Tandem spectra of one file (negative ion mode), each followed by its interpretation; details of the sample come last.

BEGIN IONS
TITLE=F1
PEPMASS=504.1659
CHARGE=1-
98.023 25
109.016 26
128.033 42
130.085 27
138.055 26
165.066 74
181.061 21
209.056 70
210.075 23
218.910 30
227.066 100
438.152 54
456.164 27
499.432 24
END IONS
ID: Not annotated. Eluted at 306 s. Collision energy 40.

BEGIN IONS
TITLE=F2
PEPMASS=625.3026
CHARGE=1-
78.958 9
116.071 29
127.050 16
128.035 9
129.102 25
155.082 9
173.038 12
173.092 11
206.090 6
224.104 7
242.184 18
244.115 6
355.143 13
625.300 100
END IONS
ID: No annotation. Eluted at 305 s. Collision energy 40.

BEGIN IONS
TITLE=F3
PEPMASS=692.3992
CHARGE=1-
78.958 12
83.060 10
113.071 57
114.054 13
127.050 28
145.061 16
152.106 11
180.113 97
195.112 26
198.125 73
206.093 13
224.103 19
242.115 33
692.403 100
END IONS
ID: No annotation. Eluted at 305 s. Collision energy 40.

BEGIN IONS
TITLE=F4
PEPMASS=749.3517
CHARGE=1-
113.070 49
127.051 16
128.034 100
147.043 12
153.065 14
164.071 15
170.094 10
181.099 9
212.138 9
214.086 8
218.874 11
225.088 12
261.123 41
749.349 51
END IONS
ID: Ion C38H49N6O10-, likely [M-H]- of C38H50N6O10; structure open. Likely class: Carboxylic acids and derivatives. Confidence 0.95. Eluted at 306 s. Collision energy 40.
Candidates for C38H50N6O10 [M-H]-, with the chance of each: CC(C)C(NC(=O)C1CCCN1C(=O)C(N)Cc1ccc(O)cc1)C(=O)NC(CCC(=O)O)C(=O)N1CCCC1C(=O)NC(Cc1ccccc1)C(=O)O (44%) | CC(C)C(NC(=O)C(N)Cc1ccc(O)cc1)C(=O)N1CCCC1C(=O)NC(CCC(=O)O)C(=O)N1CCCC1C(=O)NC(Cc1ccccc1)C(=O)O (13%) | none of these (43%)
Peak assignments: m/z 113.070 C5H9N2O- | m/z 127.051 C5H7N2O2- | m/z 128.034 C5H6NO3- | m/z 153.065 C7H9N2O2- | m/z 164.071 C9H10NO2- | m/z 212.138 C10H18N3O2- | m/z 214.086 C13H12NO2- | m/z 261.123 C14H17N2O3- | m/z 749.349 C38H49N6O10- (precursor)

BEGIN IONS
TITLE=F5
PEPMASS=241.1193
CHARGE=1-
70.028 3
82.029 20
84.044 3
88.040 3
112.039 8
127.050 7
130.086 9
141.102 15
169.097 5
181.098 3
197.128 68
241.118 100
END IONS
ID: The ion is C11H17N2O4-. Likely class: Carboxylic acids and derivatives. Possibly formed in the source. Confidence 1.00. Eluted at 306 s. Collision energy 40.
Peak assignments: m/z 70.028 C3H4NO- | m/z 82.029 C4H4NO- | m/z 84.044 C4H6NO- | m/z 88.040 C3H6NO2- | m/z 112.039 C5H6NO2- | m/z 127.050 C5H7N2O2- | m/z 130.086 C6H12NO2- | m/z 141.102 C7H13N2O- | m/z 169.097 C8H13N2O2- | m/z 181.098 C9H13N2O2- | m/z 197.128 C10H17N2O2- | m/z 241.118 C11H17N2O4- (precursor)

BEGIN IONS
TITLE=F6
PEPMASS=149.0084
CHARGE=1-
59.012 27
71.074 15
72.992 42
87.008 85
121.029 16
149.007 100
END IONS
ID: The ion is C4H5O6-. Likely class: Organooxygen compounds. Confidence 1.00. Eluted at 305 s. Collision energy 40.
Peak assignments: m/z 59.012 C2H3O2- | m/z 72.992 C2HO3- | m/z 87.008 C3H3O3- | m/z 149.007 C4H5O6- (precursor)

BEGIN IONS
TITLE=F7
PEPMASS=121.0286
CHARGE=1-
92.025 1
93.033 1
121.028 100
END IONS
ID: Ion C7H5O2-, likely [M-H]- of C7H6O2; structure open. Likely class: Organooxygen compounds. Confidence 1.00. Eluted at 305 s. Collision energy 40.
Candidates for C7H6O2 [M-H]-, with the chance of each: 4-hydroxybenzaldehyde, O=Cc1ccc(O)cc1 (30%) | 3-Hydroxybenzaldehyde, O=Cc1cccc(O)c1 (21%) | 3-(hydroxymethylidene)cyclopenta-1,4-diene-1-carbaldehyde, O=CC1=CC(=CO)C=C1 (18%) | none of these (31%)
Peak assignments: m/z 93.033 C6H5O- | m/z 121.028 C7H5O2- (precursor)

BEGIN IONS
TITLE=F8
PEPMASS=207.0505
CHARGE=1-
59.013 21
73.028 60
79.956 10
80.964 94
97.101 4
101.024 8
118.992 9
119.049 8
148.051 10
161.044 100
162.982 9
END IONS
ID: The ion is C7H11O7-. Confidence 0.99. Eluted at 305 s. Collision energy 40.
Peak assignments: m/z 59.013 C2H3O2- | m/z 73.028 C3H5O2- | m/z 101.024 C4H5O3- | m/z 161.044 C6H9O5-

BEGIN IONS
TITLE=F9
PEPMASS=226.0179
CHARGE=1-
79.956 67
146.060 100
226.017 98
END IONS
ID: Ion C9H8NO4S-, likely [M-H]- of C9H9NO4S; structure open. Likely class: Organic sulfuric acids and derivatives. Confidence 1.00. Eluted at 305 s. Collision energy 40.
Candidates for C9H9NO4S [M-H]-, with the chance of each: (3-methyl-1H-indol-5-yl) hydrogen sulfate, Cc1c[nH]c2ccc(OS(=O)(=O)O)cc12 (8%) | Cn1cc(OS(=O)(=O)O)c2ccccc21 (in silico) (3%) | none of these (89%)
Peak assignments: m/z 146.060 C9H8NO- | m/z 226.017 C9H8NO4S- (precursor)

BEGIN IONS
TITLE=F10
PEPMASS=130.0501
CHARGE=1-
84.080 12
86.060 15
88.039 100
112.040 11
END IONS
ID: Ion C5H8NO3-, likely [M-H]- of C5H9NO3; structure open. Likely class: Carboxylic acids and derivatives. Confidence 0.97. Eluted at 305 s. Collision energy 40.
Candidates for C5H9NO3 [M-H]-, with the chance of each: N-acetylalanine, CC(=O)NC(C)C(=O)O (11%) | 4-hydroxyproline, O=C(O)C1CC(O)CN1 (4%) | none of these (85%)
Peak assignments: m/z 86.060 C4H8NO- | m/z 88.039 C3H6NO2- | m/z 112.040 C5H6NO2-

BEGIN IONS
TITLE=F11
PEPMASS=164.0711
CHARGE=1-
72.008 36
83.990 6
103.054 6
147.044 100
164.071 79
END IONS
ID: The ion is C9H10NO2-. Likely class: Carboxylic acids and derivatives. Confidence 1.00. Eluted at 305 s. Collision energy 40.
Peak assignments: m/z 72.008 C2H2NO2- | m/z 103.054 C8H7- | m/z 147.044 C9H7O2- | m/z 164.071 C9H10NO2- (precursor)

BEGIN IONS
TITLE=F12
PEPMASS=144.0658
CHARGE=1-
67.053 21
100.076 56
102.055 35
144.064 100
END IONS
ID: Ion C6H10NO3-, likely [M-H]- of C6H11NO3; structure open. Confidence 0.96. Eluted at 305 s. Collision energy 40.
Candidates for C6H11NO3 [M-H]-, with the chance of each: 4-acetamidobutanoate, CC(=O)NCCCC(=O)O (48%) | 2-acetamidobutanoic acid, CCC(NC(C)=O)C(=O)O (20%) | N-acetyl-2-methylalanine, CC(=O)NC(C)(C)C(=O)O (4%) | none of these (28%)
Peak assignments: m/z 100.076 C5H10NO- | m/z 102.055 C4H8NO2- | m/z 144.064 C6H10NO3- (precursor)

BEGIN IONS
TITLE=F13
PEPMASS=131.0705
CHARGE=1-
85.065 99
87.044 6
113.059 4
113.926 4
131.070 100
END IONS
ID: The ion is C6H11O3-. Likely class: Fatty Acyls. Confidence 1.00. Eluted at 306 s. Collision energy 40.
Peak assignments: m/z 85.065 C5H9O- | m/z 87.044 C4H7O2- | m/z 113.059 C6H9O2- | m/z 131.070 C6H11O3- (precursor)

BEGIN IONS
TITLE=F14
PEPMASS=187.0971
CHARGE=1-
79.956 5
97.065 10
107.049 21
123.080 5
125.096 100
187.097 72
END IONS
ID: Level 2: Azelaic acid | C9H16O4 | [M-H]- | O=C(O)CCCCCCCC(=O)O. Compound class: Lipids and lipid-like molecules / Fatty Acyls. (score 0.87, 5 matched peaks). Eluted at 305 s. Collision energy 40.
Peak assignments: m/z 97.065 C6H9O- | m/z 123.080 C8H11O- | m/z 125.096 C8H13O- | m/z 187.097 C9H15O4- (precursor)

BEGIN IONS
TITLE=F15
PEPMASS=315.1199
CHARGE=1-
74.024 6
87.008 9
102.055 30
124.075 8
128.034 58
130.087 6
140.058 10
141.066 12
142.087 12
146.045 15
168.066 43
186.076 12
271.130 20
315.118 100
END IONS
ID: The ion is C13H19N2O7-. Likely class: Carboxylic acids and derivatives. Confidence 1.00. Eluted at 306 s. Collision energy 40.
Peak assignments: m/z 74.024 C2H4NO2- | m/z 87.008 C3H3O3- | m/z 102.055 C4H8NO2- | m/z 124.075 C7H10NO- | m/z 128.034 C5H6NO3- | m/z 130.087 C6H12NO2- | m/z 141.066 C6H9N2O2- | m/z 142.087 C7H12NO2- | m/z 146.045 C5H8NO4- | m/z 168.066 C8H10NO3- | m/z 186.076 C8H12NO4- | m/z 315.118 C13H19N2O7- (precursor)

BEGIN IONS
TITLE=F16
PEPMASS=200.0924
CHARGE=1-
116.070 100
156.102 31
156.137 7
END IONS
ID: The ion is C9H14NO4-. Likely class: Carboxylic acids and derivatives. Confidence 1.00. Eluted at 306 s. Collision energy 40.
Peak assignments: m/z 116.070 C5H10NO2- | m/z 156.102 C8H14NO2-

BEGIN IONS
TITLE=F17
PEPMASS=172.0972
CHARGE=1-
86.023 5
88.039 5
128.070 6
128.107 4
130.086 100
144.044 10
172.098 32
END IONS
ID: Ion C8H14NO3-, likely [M-H]- of C8H15NO3; structure open. Likely class: Carboxylic acids and derivatives. Confidence 0.99. Eluted at 304 s. Collision energy 40.
Candidates for C8H15NO3 [M-H]-, with the chance of each: N-acetyl-l-leucine, CC(=O)NC(CC(C)C)C(=O)O (18%) | N-Acetyl-allo-isoleucine, CCC(C)C(NC(C)=O)C(=O)O (7%) | N-acetyl-d-norleucine, CCCCC(NC(C)=O)C(=O)O (4%) | none of these (71%)
Peak assignments: m/z 86.023 C3H4NO2- | m/z 88.039 C3H6NO2- | m/z 128.070 C6H10NO2- | m/z 128.107 C7H14NO- | m/z 130.086 C6H12NO2- | m/z 172.098 C8H14NO3- (precursor)

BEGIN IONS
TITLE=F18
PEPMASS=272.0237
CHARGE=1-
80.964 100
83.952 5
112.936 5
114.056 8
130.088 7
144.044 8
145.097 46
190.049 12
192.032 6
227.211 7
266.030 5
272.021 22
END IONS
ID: The ion is C10H10NO6S-. Likely class: Organic sulfuric acids and derivatives. This ion alone may not settle the call. Confidence 0.98. Eluted at 305 s. Collision energy 40.
Peak assignments: m/z 80.964 HO3S- | m/z 144.044 C9H6NO- | m/z 190.049 C10H8NO3- | m/z 272.021 C10H10NO6S- (precursor)

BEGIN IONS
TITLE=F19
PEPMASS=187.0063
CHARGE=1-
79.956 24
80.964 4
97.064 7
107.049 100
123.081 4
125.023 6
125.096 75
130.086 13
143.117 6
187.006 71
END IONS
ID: Ion C7H7O4S-, likely [M-H]- of C7H8O4S; structure open. Likely class: Organic sulfuric acids and derivatives. Confidence 0.99. Eluted at 304 s. Collision energy 40.
Candidates for C7H8O4S [M-H]-, with the chance of each: o-cresol sulfate, Cc1ccccc1OS(=O)(=O)O (10%) | p-Cresol sulfate, Cc1ccc(OS(=O)(=O)O)cc1 (9%) | (3-methylphenyl) hydrogen sulfate, Cc1cccc(OS(=O)(=O)O)c1 (4%) | none of these (77%)
Peak assignments: m/z 80.964 HO3S- | m/z 107.049 C7H7O- | m/z 125.023 C6H5O3- | m/z 187.006 C7H7O4S- (precursor)

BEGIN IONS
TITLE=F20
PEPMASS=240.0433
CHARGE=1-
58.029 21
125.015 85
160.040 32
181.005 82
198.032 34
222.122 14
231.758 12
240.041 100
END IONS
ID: Ion C11H11ClNO3-, likely [M-H]- of C11H12ClNO3; structure open. Likely class: Carboxylic acids and derivatives. Confidence 0.98. Eluted at 305 s. Collision energy 40.
Candidates for C11H12ClNO3 [M-H]-, with the chance of each: N-acetyl-4-chlorophenylalanine, CC(=O)NC(Cc1ccc(Cl)cc1)C(=O)O (17%) | 2-acetamido-3-(2-chlorophenyl)propanoic acid, CC(=O)NC(Cc1ccccc1Cl)C(=O)O (14%) | 2-acetamido-3-(3-chlorophenyl)propanoic acid, CC(=O)NC(Cc1cccc(Cl)c1)C(=O)O (4%) | none of these (65%)
Peak assignments: m/z 58.029 C2H4NO- | m/z 125.015 C7H6Cl- | m/z 160.040 C9H6NO2- | m/z 181.005 C9H6ClO2- | m/z 198.032 C9H9ClNO2- | m/z 240.041 C11H11ClNO3- (precursor)
